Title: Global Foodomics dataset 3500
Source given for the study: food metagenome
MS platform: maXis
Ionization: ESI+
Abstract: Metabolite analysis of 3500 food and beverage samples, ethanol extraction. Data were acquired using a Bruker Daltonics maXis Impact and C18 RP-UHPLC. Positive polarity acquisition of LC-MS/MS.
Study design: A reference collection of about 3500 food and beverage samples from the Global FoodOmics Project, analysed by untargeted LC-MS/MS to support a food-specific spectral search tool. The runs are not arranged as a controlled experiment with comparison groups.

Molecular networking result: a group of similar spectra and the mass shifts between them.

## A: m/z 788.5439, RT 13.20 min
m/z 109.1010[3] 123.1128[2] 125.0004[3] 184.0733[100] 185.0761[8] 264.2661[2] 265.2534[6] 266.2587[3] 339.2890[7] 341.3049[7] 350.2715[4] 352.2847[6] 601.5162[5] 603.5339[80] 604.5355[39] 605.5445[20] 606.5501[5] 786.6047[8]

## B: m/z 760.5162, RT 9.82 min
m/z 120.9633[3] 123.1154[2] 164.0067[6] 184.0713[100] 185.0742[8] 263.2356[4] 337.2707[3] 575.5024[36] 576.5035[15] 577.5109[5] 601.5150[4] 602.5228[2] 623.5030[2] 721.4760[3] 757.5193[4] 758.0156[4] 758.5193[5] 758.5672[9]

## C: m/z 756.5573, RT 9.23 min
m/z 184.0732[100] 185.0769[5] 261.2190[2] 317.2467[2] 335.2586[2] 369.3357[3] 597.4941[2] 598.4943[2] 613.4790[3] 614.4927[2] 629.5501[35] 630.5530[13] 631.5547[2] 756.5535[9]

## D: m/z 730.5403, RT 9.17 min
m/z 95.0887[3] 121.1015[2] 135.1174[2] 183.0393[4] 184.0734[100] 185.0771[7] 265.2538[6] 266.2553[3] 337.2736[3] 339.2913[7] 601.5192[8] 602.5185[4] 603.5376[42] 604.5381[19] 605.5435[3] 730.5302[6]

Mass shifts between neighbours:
C vs D: delta m/z 26.0170, +C2H2
A vs D: delta m/z 58.0037, +C2H2O2
A vs B: delta m/z 28.0278, +C2H4

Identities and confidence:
C: Level 3: PC 34:3 | C42H78NO8P | [M+H]+.
D: Fragments are those of a phosphatidylcholine. Mass fits PC 32:2, C40H76NO8P, as [M+H]+.
A: PS 36:2, C42H78NO10P, [M+H]+; phosphatidylserine by its class-specific fragments.
B: Likely formula C40H74NO10P ([M+H]+, ion C40H75NO10P+). (p = 0.97)
